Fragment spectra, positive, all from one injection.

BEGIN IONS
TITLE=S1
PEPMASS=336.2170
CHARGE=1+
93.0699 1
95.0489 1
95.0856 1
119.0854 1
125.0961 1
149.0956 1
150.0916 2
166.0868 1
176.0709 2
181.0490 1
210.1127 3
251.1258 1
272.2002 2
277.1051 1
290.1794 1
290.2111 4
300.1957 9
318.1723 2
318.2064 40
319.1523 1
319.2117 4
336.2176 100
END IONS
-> Ion C19H30NO4+, likely [M+H]+ of C19H29NO4; structure open. RT 202 s.
Peak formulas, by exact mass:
m/z 336.2176 C19H30NO4+ (precursor)
m/z 318.2064 C19H28NO3+ (H2O lost)
m/z 300.1957 C19H26NO2+ (2 H2O lost)
m/z 290.2111 C18H28NO2+ (CH2O2 lost)
m/z 272.2002 C18H26NO+ (CH2O2 + H2O lost)
m/z 210.1127 C11H16NO3+ (C8H14O lost)
m/z 176.0709 C10H10NO2+ (C9H20O2 lost)
Candidates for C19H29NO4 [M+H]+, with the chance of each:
Cinnabaramide A, CCCCCCC1C(=O)NC2(C(O)C3C=CCCC3)C(=O)OC12C, p=0.28
none of these, p=0.72

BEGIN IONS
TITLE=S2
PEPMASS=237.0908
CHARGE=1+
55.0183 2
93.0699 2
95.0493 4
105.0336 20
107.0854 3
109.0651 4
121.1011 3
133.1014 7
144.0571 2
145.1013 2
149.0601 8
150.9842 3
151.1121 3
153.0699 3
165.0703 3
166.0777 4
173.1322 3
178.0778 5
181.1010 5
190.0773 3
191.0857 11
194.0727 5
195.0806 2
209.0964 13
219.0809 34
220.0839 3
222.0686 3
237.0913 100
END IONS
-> The ion is C16H13O2+. RT 204 s.
Peak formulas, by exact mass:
m/z 237.0913 C16H13O2+ (precursor)
m/z 219.0809 C16H11O+ (H2O lost)
m/z 209.0964 C15H13O+ (CO lost)
m/z 195.0806 C14H11O+ (C2H2O lost)
m/z 194.0727 C14H10O+•
m/z 191.0857 C15H11+ (CH2O2 lost)
m/z 181.1010 C14H13+ (C2O2 lost)
m/z 178.0778 C14H10+•
m/z 166.0777 C13H10+•
m/z 165.0703 C13H9+ (C3H4O2 lost)
m/z 153.0699 C12H9+ (C4H4O2 lost)
m/z 149.0601 C9H9O2+ (C7H4 lost)
m/z 105.0336 C7H5O+ (C9H8O lost)
m/z 95.0493 C6H7O+ (C10H6O lost)
m/z 55.0183 C3H3O+ (C13H10O lost)

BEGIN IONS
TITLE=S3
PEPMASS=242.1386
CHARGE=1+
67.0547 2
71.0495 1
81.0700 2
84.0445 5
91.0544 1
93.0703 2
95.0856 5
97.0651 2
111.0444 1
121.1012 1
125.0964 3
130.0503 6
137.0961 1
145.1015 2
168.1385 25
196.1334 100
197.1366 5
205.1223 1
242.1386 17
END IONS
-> Ion C12H20NO4+, likely [M+H]+ of C12H19NO4; structure open. Class: Carboxylic acids and derivatives. RT 208 s.
Peak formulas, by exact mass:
m/z 242.1386 C12H20NO4+ (precursor)
m/z 196.1334 C11H18NO2+ (CH2O2 lost)
m/z 168.1385 C10H18NO+ (C2H2O3 lost)
m/z 130.0503 C5H8NO3+ (C7H12O lost)
m/z 95.0856 C7H11+ (C5H9NO4 lost)
m/z 84.0445 C4H6NO+ (C8H14O3 lost)

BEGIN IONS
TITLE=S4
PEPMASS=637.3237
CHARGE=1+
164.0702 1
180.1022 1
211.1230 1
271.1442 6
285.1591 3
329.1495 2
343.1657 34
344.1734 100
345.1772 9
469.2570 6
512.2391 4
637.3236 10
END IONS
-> Not annotated. RT 212 s.

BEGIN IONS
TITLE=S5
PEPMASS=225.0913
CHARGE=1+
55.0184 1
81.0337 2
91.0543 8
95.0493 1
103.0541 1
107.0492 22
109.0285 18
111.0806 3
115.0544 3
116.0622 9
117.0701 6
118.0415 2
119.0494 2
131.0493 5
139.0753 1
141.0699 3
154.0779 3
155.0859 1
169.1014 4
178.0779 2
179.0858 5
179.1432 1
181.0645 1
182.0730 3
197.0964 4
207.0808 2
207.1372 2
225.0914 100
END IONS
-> The ion is C15H13O2+. RT 215 s.
Peak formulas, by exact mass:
m/z 225.0914 C15H13O2+ (precursor)
m/z 207.0808 C15H11O+ (H2O lost)
m/z 197.0964 C14H13O+ (CO lost)
m/z 182.0730 C13H10O+•
m/z 181.0645 C13H9O+ (C2H4O lost)
m/z 179.0858 C14H11+ (CH2O2 lost)
m/z 169.1014 C13H13+ (C2O2 lost)
m/z 155.0859 C12H11+ (C3H2O2 lost)
m/z 154.0779 C12H10+•
m/z 141.0699 C11H9+ (C4H4O2 lost)
m/z 131.0493 C9H7O+ (C6H6O lost)
m/z 119.0494 C8H7O+ (C7H6O lost)
m/z 117.0701 C9H9+ (C6H4O2 lost)
m/z 116.0622 C9H8+•
m/z 115.0544 C9H7+ (C6H6O2 lost)
m/z 109.0285 C6H5O2+ (C9H8 lost)
m/z 107.0492 C7H7O+ (C8H6O lost)
m/z 103.0541 C8H7+ (C7H6O2 lost)
m/z 95.0493 C6H7O+ (C9H6O lost)
m/z 91.0543 C7H7+ (C8H6O2 lost)
m/z 81.0337 C5H5O+ (C10H8O lost)
m/z 55.0184 C3H3O+ (C12H10O lost)

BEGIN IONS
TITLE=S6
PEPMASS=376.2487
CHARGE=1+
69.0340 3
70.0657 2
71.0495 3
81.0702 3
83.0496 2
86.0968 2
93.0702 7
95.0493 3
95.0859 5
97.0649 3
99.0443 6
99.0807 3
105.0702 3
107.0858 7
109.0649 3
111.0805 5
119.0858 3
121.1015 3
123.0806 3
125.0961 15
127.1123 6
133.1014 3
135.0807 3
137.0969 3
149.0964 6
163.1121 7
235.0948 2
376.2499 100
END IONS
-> Ion formula probably C22H34NO4+. RT 216 s.
Peak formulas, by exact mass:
m/z 376.2499 C22H34NO4+ (precursor)
m/z 163.1121 C11H15O+
m/z 149.0964 C10H13O+
m/z 137.0969 C9H13O+
m/z 135.0807 C9H11O+
m/z 133.1014 C10H13+
m/z 127.1123 C8H15O+
m/z 125.0961 C8H13O+
m/z 123.0806 C8H11O+
m/z 121.1015 C9H13+
m/z 119.0858 C9H11+
m/z 111.0805 C7H11O+
m/z 109.0649 C7H9O+
m/z 107.0858 C8H11+
m/z 105.0702 C8H9+
m/z 99.0807 C6H11O+
m/z 99.0443 C5H7O2+
m/z 97.0649 C6H9O+
m/z 95.0859 C7H11+
m/z 95.0493 C6H7O+
m/z 93.0702 C7H9+
m/z 86.0968 C5H12N+
m/z 83.0496 C5H7O+
m/z 81.0702 C6H9+
m/z 71.0495 C4H7O+
m/z 70.0657 C4H8N+
m/z 69.0340 C4H5O+

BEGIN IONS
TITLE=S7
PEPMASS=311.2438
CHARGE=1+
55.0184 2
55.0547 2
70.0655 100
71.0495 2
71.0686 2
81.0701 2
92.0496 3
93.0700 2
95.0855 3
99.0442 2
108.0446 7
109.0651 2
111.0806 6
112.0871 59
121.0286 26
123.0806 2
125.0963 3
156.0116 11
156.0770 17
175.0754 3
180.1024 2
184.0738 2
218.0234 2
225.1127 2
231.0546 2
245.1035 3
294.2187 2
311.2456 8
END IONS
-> Level 4: C16H31N4O2+. RT 220 s.
Peak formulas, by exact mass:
m/z 311.2456 C16H31N4O2+ (precursor)
m/z 156.0770 C6H10N3O2+ (C10H21N lost)
m/z 121.0286 C7H5O2+ (C9H26N4 lost)
m/z 112.0871 C5H10N3+ (C11H21NO2 lost)
m/z 111.0806 C7H11O+
m/z 108.0446 C6H6NO+
m/z 70.0655 C4H8N+

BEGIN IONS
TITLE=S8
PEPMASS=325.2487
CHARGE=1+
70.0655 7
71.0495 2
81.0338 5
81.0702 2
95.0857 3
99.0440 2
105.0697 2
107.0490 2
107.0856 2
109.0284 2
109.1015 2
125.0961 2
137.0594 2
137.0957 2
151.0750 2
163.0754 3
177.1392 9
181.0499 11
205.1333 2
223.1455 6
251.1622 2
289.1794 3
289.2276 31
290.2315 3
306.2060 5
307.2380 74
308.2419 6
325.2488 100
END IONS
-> Ion C18H33N2O3+, likely [M+H]+ of C18H32N2O3; structure open. RT 225 s.
Peak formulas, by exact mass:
m/z 325.2488 C18H33N2O3+ (precursor)
m/z 307.2380 C18H31N2O2+ (H2O lost)
m/z 289.2276 C18H29N2O+ (2 H2O lost)
m/z 177.1392 C11H17N2+ (C7H16O3 lost)
m/z 95.0857 C7H11+
m/z 81.0338 C5H5O+
m/z 70.0655 C4H8N+

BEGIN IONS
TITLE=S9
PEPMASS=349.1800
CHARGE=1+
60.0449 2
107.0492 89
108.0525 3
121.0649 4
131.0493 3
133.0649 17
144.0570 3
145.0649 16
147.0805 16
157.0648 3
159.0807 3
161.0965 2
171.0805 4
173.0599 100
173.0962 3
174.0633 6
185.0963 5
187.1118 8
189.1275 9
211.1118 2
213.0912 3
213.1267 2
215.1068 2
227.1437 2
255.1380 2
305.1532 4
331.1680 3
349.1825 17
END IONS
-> Ion formula probably C23H25O3+. RT 227 s.
Peak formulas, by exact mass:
m/z 349.1825 C23H25O3+ (precursor)
m/z 305.1532 C21H21O2+ (C2H4O lost)
m/z 189.1275 C13H17O+ (C10H8O2 lost)
m/z 187.1118 C13H15O+ (C10H10O2 lost)
m/z 185.0963 C13H13O+ (C10H12O2 lost)
m/z 173.0599 C11H9O2+ (C12H16O lost)
m/z 147.0805 C10H11O+
m/z 145.0649 C10H9O+
m/z 133.0649 C9H9O+
m/z 121.0649 C8H9O+
m/z 107.0492 C7H7O+

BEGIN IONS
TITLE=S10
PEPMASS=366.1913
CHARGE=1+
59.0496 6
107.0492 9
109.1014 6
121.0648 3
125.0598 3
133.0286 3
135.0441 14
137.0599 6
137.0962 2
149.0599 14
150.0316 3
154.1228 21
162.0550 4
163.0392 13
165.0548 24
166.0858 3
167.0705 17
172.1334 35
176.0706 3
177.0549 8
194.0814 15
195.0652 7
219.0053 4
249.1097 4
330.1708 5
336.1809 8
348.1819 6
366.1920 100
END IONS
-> Ion formula probably C19H28NO6+. RT 229 s.
Peak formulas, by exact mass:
m/z 366.1920 C19H28NO6+ (precursor)
m/z 348.1819 C19H26NO5+ (H2O lost)
m/z 336.1809 C18H26NO5+ (CH2O lost)
m/z 330.1708 C19H24NO4+ (2 H2O lost)
m/z 195.0652 C10H11O4+ (C9H17NO2 lost)
m/z 194.0814 C10H12NO3+ (C9H16O3 lost)
m/z 177.0549 C10H9O3+ (C9H19NO3 lost)
m/z 176.0706 C10H10NO2+ (C9H18O4 lost)
m/z 172.1334 C9H18NO2+ (C10H10O4 lost)
m/z 167.0705 C9H11O3+ (C10H17NO3 lost)
m/z 166.0858 C9H12NO2+
m/z 165.0548 C9H9O3+
m/z 163.0392 C9H7O3+
m/z 162.0550 C9H8NO2+
m/z 154.1228 C9H16NO+
m/z 149.0599 C9H9O2+
m/z 137.0962 C9H13O+
m/z 137.0599 C8H9O2+
m/z 135.0441 C8H7O2+
m/z 133.0286 C8H5O2+
m/z 125.0598 C7H9O2+
m/z 121.0648 C8H9O+
m/z 109.1014 C8H13+
m/z 107.0492 C7H7O+
m/z 59.0496 C3H7O+

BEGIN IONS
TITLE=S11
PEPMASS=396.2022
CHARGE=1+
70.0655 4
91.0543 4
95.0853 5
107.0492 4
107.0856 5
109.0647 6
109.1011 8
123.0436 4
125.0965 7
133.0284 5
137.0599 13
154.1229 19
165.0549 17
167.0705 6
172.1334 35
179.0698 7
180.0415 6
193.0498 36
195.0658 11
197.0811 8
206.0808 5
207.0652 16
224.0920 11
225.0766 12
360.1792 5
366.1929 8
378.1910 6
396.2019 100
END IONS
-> Formula C20H29NO7 ([M+H]+), rings plus double bonds: 7. No structure assigned. RT 230 s.
Peak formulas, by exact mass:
m/z 396.2019 C20H30NO7+ (precursor)
m/z 378.1910 C20H28NO6+ (H2O lost)
m/z 366.1929 C19H28NO6+ (CH2O lost)
m/z 225.0766 C11H13O5+ (C9H17NO2 lost)
m/z 224.0920 C11H14NO4+ (C9H16O3 lost)
m/z 207.0652 C11H11O4+ (C9H19NO3 lost)
m/z 206.0808 C11H12NO3+ (C9H18O4 lost)
m/z 197.0811 C10H13O4+ (C10H17NO3 lost)
m/z 195.0658 C10H11O4+
m/z 193.0498 C10H9O4+
m/z 180.0415 C9H8O4+•
m/z 179.0698 C10H11O3+
m/z 172.1334 C9H18NO2+
m/z 167.0705 C9H11O3+
m/z 165.0549 C9H9O3+
m/z 154.1229 C9H16NO+
m/z 137.0599 C8H9O2+
m/z 133.0284 C8H5O2+
m/z 125.0965 C8H13O+
m/z 123.0436 C7H7O2+
m/z 109.1011 C8H13+
m/z 109.0647 C7H9O+
m/z 107.0856 C8H11+
m/z 107.0492 C7H7O+
m/z 95.0853 C7H11+
m/z 91.0543 C7H7+
m/z 70.0655 C4H8N+

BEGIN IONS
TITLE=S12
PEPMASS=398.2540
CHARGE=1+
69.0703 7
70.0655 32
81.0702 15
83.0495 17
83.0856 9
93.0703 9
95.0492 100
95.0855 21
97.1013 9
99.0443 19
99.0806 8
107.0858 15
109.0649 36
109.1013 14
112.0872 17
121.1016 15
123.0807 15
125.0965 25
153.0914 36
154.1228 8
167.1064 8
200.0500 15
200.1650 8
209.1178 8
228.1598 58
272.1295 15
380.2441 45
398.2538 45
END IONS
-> Level 4: C21H35NO6 | [M+H]+. RT 237 s.
Peak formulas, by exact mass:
m/z 398.2538 C21H36NO6+ (precursor)
m/z 380.2441 C21H34NO5+ (H2O lost)
m/z 228.1598 C12H22NO3+ (C9H14O3 lost)
m/z 209.1178 C12H17O3+ (C9H19NO3 lost)
m/z 200.1650 C11H22NO2+ (C10H14O4 lost)
m/z 167.1064 C10H15O2+
m/z 154.1228 C9H16NO+
m/z 153.0914 C9H13O2+
m/z 125.0965 C8H13O+
m/z 123.0807 C8H11O+
m/z 121.1016 C9H13+
m/z 109.1013 C8H13+
m/z 109.0649 C7H9O+
m/z 107.0858 C8H11+
m/z 99.0806 C6H11O+
m/z 99.0443 C5H7O2+
m/z 97.1013 C7H13+
m/z 95.0855 C7H11+
m/z 95.0492 C6H7O+
m/z 93.0703 C7H9+
m/z 83.0856 C6H11+
m/z 83.0495 C5H7O+
m/z 81.0702 C6H9+
m/z 70.0655 C4H8N+
m/z 69.0703 C5H9+

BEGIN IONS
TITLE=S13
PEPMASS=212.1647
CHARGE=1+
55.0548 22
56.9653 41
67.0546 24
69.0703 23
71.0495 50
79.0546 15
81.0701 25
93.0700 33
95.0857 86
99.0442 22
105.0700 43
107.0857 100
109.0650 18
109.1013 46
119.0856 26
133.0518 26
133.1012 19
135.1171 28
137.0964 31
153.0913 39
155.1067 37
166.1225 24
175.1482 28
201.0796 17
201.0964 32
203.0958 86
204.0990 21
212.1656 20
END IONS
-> The ion is C12H22NO2+. RT 237 s.
Peak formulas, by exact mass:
m/z 212.1656 C12H22NO2+ (precursor)
m/z 166.1225 C10H16NO+ (C2H6O lost)
m/z 155.1067 C9H15O2+ (C3H7N lost)
m/z 153.0913 C9H13O2+ (C3H9N lost)
m/z 137.0964 C9H13O+ (C3H9NO lost)
m/z 135.1171 C10H15+ (C2H7NO2 lost)
m/z 133.1012 C10H13+ (C2H9NO2 lost)
m/z 119.0856 C9H11+ (C3H11NO2 lost)
m/z 109.1013 C8H13+ (C4H9NO2 lost)
m/z 109.0650 C7H9O+ (C5H13NO lost)
m/z 107.0857 C8H11+ (C4H11NO2 lost)
m/z 105.0700 C8H9+ (C4H13NO2 lost)
m/z 99.0442 C5H7O2+ (C7H15N lost)
m/z 95.0857 C7H11+ (C5H11NO2 lost)
m/z 93.0700 C7H9+ (C5H13NO2 lost)
m/z 81.0701 C6H9+ (C6H13NO2 lost)
m/z 79.0546 C6H7+ (C6H15NO2 lost)
m/z 71.0495 C4H7O+ (C8H15NO lost)
m/z 69.0703 C5H9+ (C7H13NO2 lost)
m/z 67.0546 C5H7+ (C7H15NO2 lost)
m/z 55.0548 C4H7+ (C8H15NO2 lost)

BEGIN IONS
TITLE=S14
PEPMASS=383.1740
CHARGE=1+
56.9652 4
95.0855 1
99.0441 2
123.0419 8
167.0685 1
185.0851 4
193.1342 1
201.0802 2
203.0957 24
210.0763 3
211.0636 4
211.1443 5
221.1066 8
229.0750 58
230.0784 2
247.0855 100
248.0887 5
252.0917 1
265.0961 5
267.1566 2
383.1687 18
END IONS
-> No annotation. RT 237 s.

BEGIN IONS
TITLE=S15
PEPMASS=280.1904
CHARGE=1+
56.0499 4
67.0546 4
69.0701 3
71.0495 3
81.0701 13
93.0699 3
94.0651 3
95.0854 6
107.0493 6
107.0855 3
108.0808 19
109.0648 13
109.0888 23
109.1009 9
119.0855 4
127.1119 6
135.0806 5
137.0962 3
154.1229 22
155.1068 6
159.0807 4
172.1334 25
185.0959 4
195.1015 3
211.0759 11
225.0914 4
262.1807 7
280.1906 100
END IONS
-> The ion is C16H26NO3+. RT 238 s.
Peak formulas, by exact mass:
m/z 280.1906 C16H26NO3+ (precursor)
m/z 262.1807 C16H24NO2+ (H2O lost)
m/z 195.1015 C11H15O3+ (C5H11N lost)
m/z 185.0959 C13H13O+ (C3H13NO2 lost)
m/z 172.1334 C9H18NO2+ (C7H8O lost)
m/z 155.1068 C9H15O2+ (C7H11NO lost)
m/z 154.1229 C9H16NO+ (C7H10O2 lost)
m/z 137.0962 C9H13O+ (C7H13NO2 lost)
m/z 135.0806 C9H11O+ (C7H15NO2 lost)
m/z 127.1119 C8H15O+ (C8H11NO2 lost)
m/z 119.0855 C9H11+ (C7H15NO3 lost)
m/z 109.1009 C8H13+ (C8H13NO3 lost)
m/z 109.0648 C7H9O+ (C9H17NO2 lost)
m/z 108.0808 C7H10N+ (C9H16O3 lost)
m/z 107.0855 C8H11+ (C8H15NO3 lost)
m/z 107.0493 C7H7O+ (C9H19NO2 lost)
m/z 95.0854 C7H11+ (C9H15NO3 lost)
m/z 94.0651 C6H8N+ (C10H18O3 lost)
m/z 93.0699 C7H9+ (C9H17NO3 lost)
m/z 81.0701 C6H9+ (C10H17NO3 lost)
m/z 71.0495 C4H7O+
m/z 69.0701 C5H9+
m/z 67.0546 C5H7+
m/z 56.0499 C3H6N+

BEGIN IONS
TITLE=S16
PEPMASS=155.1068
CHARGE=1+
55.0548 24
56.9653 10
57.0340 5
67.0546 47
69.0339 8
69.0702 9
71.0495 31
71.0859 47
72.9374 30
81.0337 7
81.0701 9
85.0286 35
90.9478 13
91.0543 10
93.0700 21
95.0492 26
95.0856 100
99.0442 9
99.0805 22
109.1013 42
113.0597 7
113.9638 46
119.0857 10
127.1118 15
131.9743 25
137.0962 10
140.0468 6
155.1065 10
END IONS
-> The ion is C9H15O2+. RT 238 s.
Peak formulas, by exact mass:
m/z 155.1065 C9H15O2+ (precursor)
m/z 137.0962 C9H13O+ (H2O lost)
m/z 127.1118 C8H15O+ (CO lost)
m/z 119.0857 C9H11+ (2 H2O lost)
m/z 113.0597 C6H9O2+ (C3H6 lost)
m/z 109.1013 C8H13+ (CH2O2 lost)
m/z 99.0805 C6H11O+ (C3H4O lost)
m/z 99.0442 C5H7O2+ (C4H8 lost)
m/z 95.0856 C7H11+ (C2H4O2 lost)
m/z 95.0492 C6H7O+ (C3H8O lost)
m/z 93.0700 C7H9+ (C2H6O2 lost)
m/z 91.0543 C7H7+ (C2H8O2 lost)
m/z 85.0286 C4H5O2+ (C5H10 lost)
m/z 81.0701 C6H9+ (C3H6O2 lost)
m/z 81.0337 C5H5O+ (C4H10O lost)
m/z 71.0859 C5H11+ (C4H4O2 lost)
m/z 71.0495 C4H7O+ (C5H8O lost)
m/z 69.0702 C5H9+ (C4H6O2 lost)
m/z 69.0339 C4H5O+ (C5H10O lost)
m/z 67.0546 C5H7+ (C4H8O2 lost)
m/z 57.0340 C3H5O+ (C6H10O lost)
m/z 55.0548 C4H7+ (C5H8O2 lost)
Candidates, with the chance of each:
5-pentyl-3H-furan-2-one, CCCCCC1=CCC(=O)O1 as [M+H]+, p=0.10
4-oxononanoic acid, CCCCCC(=O)CCC(=O)O as [M+H-H2O]+, p=0.06
none of these, p=0.84

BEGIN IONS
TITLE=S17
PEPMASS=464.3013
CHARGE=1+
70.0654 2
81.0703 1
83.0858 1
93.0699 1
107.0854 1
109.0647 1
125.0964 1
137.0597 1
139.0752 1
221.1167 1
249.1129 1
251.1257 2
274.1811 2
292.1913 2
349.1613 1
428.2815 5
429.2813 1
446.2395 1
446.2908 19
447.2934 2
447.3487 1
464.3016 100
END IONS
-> The ion is C26H42NO6+. RT 239 s.
Peak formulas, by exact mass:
m/z 464.3016 C26H42NO6+ (precursor)
m/z 446.2908 C26H40NO5+ (H2O lost)
m/z 428.2815 C26H38NO4+ (2 H2O lost)
m/z 292.1913 C17H26NO3+ (C9H16O3 lost)
m/z 274.1811 C17H24NO2+ (C9H18O4 lost)
m/z 125.0964 C8H13O+
m/z 107.0854 C8H11+
m/z 70.0654 C4H8N+

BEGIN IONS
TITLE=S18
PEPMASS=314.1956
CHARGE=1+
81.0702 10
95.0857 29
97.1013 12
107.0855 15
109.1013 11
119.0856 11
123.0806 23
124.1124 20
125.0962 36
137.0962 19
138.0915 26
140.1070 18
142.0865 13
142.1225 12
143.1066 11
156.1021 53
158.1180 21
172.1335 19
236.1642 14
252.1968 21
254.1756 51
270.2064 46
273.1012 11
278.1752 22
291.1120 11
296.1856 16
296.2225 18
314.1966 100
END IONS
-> Ion formula probably C16H28NO5+. RT 247 s.
Peak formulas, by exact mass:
m/z 314.1966 C16H28NO5+ (precursor)
m/z 296.1856 C16H26NO4+ (H2O lost)
m/z 278.1752 C16H24NO3+ (2 H2O lost)
m/z 270.2064 C15H28NO3+ (CO2 lost)
m/z 254.1756 C14H24NO3+ (C2H4O2 lost)
m/z 252.1968 C15H26NO2+ (CH2O3 lost)
m/z 236.1642 C14H22NO2+ (C2H6O3 lost)
m/z 172.1335 C9H18NO2+ (C7H10O3 lost)
m/z 158.1180 C8H16NO2+ (C8H12O3 lost)
m/z 156.1021 C8H14NO2+ (C8H14O3 lost)
m/z 143.1066 C8H15O2+ (C8H13NO3 lost)
m/z 142.1225 C8H16NO+ (C8H12O4 lost)
m/z 142.0865 C7H12NO2+ (C9H16O3 lost)
m/z 140.1070 C8H14NO+ (C8H14O4 lost)
m/z 138.0915 C8H12NO+ (C8H16O4 lost)
m/z 137.0962 C9H13O+ (C7H15NO4 lost)
m/z 125.0962 C8H13O+ (C8H15NO4 lost)
m/z 124.1124 C8H14N+ (C8H14O5 lost)
m/z 123.0806 C8H11O+ (C8H17NO4 lost)
m/z 119.0856 C9H11+ (C7H17NO5 lost)
m/z 109.1013 C8H13+
m/z 107.0855 C8H11+
m/z 97.1013 C7H13+
m/z 95.0857 C7H11+
m/z 81.0702 C6H9+

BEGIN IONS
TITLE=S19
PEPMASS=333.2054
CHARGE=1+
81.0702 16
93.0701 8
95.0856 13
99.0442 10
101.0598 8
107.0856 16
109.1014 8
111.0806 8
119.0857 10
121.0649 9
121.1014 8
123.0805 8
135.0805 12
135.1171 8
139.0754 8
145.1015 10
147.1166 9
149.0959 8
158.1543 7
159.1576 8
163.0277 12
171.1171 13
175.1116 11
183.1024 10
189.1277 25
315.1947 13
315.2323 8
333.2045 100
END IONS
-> The ion is C20H29O4+. RT 252 s.
Peak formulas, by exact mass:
m/z 333.2045 C20H29O4+ (precursor)
m/z 315.1947 C20H27O3+ (H2O lost)
m/z 189.1277 C13H17O+ (C7H12O3 lost)
m/z 183.1024 C10H15O3+ (C10H14O lost)
m/z 175.1116 C12H15O+ (C8H14O3 lost)
m/z 171.1171 C13H15+ (C7H14O4 lost)
m/z 149.0959 C10H13O+ (C10H16O3 lost)
m/z 147.1166 C11H15+ (C9H14O4 lost)
m/z 145.1015 C11H13+ (C9H16O4 lost)
m/z 139.0754 C8H11O2+ (C12H18O2 lost)
m/z 135.1171 C10H15+ (C10H14O4 lost)
m/z 135.0805 C9H11O+ (C11H18O3 lost)
m/z 123.0805 C8H11O+
m/z 121.1014 C9H13+
m/z 121.0649 C8H9O+
m/z 119.0857 C9H11+
m/z 111.0806 C7H11O+
m/z 109.1014 C8H13+
m/z 107.0856 C8H11+
m/z 101.0598 C5H9O2+
m/z 99.0442 C5H7O2+
m/z 95.0856 C7H11+
m/z 93.0701 C7H9+
m/z 81.0702 C6H9+

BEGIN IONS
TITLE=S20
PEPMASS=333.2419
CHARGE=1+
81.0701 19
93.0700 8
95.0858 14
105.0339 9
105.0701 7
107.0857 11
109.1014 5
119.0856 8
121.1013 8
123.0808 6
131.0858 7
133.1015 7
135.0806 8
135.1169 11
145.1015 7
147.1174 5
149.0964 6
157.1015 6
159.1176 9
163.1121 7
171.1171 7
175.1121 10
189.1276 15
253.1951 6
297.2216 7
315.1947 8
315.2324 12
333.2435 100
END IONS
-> The ion is C21H33O3+. RT 254 s.
Peak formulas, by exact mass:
m/z 333.2435 C21H33O3+ (precursor)
m/z 315.2324 C21H31O2+ (H2O lost)
m/z 297.2216 C21H29O+ (2 H2O lost)
m/z 253.1951 C19H25+ (C2H8O3 lost)
m/z 189.1276 C13H17O+ (C8H16O2 lost)
m/z 175.1121 C12H15O+ (C9H18O2 lost)
m/z 171.1171 C13H15+ (C8H18O3 lost)
m/z 163.1121 C11H15O+ (C10H18O2 lost)
m/z 159.1176 C12H15+ (C9H18O3 lost)
m/z 157.1015 C12H13+ (C9H20O3 lost)
m/z 149.0964 C10H13O+ (C11H20O2 lost)
m/z 147.1174 C11H15+ (C10H18O3 lost)
m/z 145.1015 C11H13+ (C10H20O3 lost)
m/z 135.1169 C10H15+ (C11H18O3 lost)
m/z 135.0806 C9H11O+ (C12H22O2 lost)
m/z 133.1015 C10H13+
m/z 131.0858 C10H11+
m/z 123.0808 C8H11O+
m/z 121.1013 C9H13+
m/z 119.0856 C9H11+
m/z 109.1014 C8H13+
m/z 107.0857 C8H11+
m/z 105.0701 C8H9+
m/z 105.0339 C7H5O+
m/z 95.0858 C7H11+
m/z 93.0700 C7H9+
m/z 81.0701 C6H9+

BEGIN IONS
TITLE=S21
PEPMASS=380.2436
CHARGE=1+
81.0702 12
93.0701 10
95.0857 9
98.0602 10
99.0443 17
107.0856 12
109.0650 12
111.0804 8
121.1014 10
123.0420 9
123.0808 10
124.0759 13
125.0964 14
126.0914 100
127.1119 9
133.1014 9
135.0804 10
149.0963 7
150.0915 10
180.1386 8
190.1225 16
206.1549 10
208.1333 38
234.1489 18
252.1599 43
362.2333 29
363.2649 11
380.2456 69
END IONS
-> Ion formula probably C21H34NO5+. RT 254 s.
Peak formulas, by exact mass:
m/z 380.2456 C21H34NO5+ (precursor)
m/z 362.2333 C21H32NO4+ (H2O lost)
m/z 252.1599 C14H22NO3+ (C7H12O2 lost)
m/z 234.1489 C14H20NO2+ (C7H14O3 lost)
m/z 208.1333 C12H18NO2+ (C9H16O3 lost)
m/z 206.1549 C13H20NO+ (C8H14O4 lost)
m/z 190.1225 C12H16NO+ (C9H18O4 lost)
m/z 180.1386 C11H18NO+
m/z 150.0915 C9H12NO+
m/z 149.0963 C10H13O+
m/z 135.0804 C9H11O+
m/z 133.1014 C10H13+
m/z 127.1119 C8H15O+
m/z 126.0914 C7H12NO+
m/z 125.0964 C8H13O+
m/z 124.0759 C7H10NO+
m/z 123.0808 C8H11O+
m/z 121.1014 C9H13+
m/z 111.0804 C7H11O+
m/z 109.0650 C7H9O+
m/z 107.0856 C8H11+
m/z 99.0443 C5H7O2+
m/z 98.0602 C5H8NO+
m/z 95.0857 C7H11+
m/z 93.0701 C7H9+
m/z 81.0702 C6H9+

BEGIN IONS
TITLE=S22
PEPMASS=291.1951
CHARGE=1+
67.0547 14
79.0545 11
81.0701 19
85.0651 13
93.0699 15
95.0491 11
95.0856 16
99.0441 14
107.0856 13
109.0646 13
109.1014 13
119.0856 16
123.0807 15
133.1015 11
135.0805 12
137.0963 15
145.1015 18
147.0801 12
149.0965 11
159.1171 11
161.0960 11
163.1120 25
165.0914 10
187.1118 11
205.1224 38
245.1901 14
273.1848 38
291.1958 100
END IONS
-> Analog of Isopetasol (CC(C)=C1CC2(C)C(=CC1=O)CCC(O)C2C); mass difference +56.0262, +C3H4O. (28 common, 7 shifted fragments) That gives C18H26O3 ([M+H]+). The formula is firmer than the structure. RT 254 s.
Peak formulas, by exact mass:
m/z 291.1958 C18H27O3+ (precursor)
m/z 273.1848 C18H25O2+ (H2O lost)
m/z 245.1901 C17H25O+ (CH2O2 lost)
m/z 205.1224 C13H17O2+ (C5H10O lost)
m/z 187.1118 C13H15O+ (C5H12O2 lost)
m/z 165.0914 C10H13O2+ (C8H14O lost)
m/z 163.1120 C11H15O+ (C7H12O2 lost)
m/z 161.0960 C11H13O+ (C7H14O2 lost)
m/z 159.1171 C12H15+ (C6H12O3 lost)
m/z 149.0965 C10H13O+ (C8H14O2 lost)
m/z 147.0801 C10H11O+ (C8H16O2 lost)
m/z 145.1015 C11H13+ (C7H14O3 lost)
m/z 137.0963 C9H13O+ (C9H14O2 lost)
m/z 135.0805 C9H11O+ (C9H16O2 lost)
m/z 133.1015 C10H13+ (C8H14O3 lost)
m/z 123.0807 C8H11O+ (C10H16O2 lost)
m/z 119.0856 C9H11+ (C9H16O3 lost)
m/z 109.1014 C8H13+ (C10H14O3 lost)
m/z 109.0646 C7H9O+ (C11H18O2 lost)
m/z 107.0856 C8H11+ (C10H16O3 lost)
m/z 99.0441 C5H7O2+ (C13H20O lost)
m/z 95.0856 C7H11+ (C11H16O3 lost)
m/z 95.0491 C6H7O+ (C12H20O2 lost)
m/z 93.0699 C7H9+ (C11H18O3 lost)
m/z 81.0701 C6H9+
m/z 79.0545 C6H7+
m/z 67.0547 C5H7+

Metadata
Organism or sample type: Homo sapiens
Mass spectrometer: Q Exactive
Method: C18 RP-UHPLC Q Exactive positive
Swab type: S3
Material: feces
Extract: 50% ethanol
Dataset: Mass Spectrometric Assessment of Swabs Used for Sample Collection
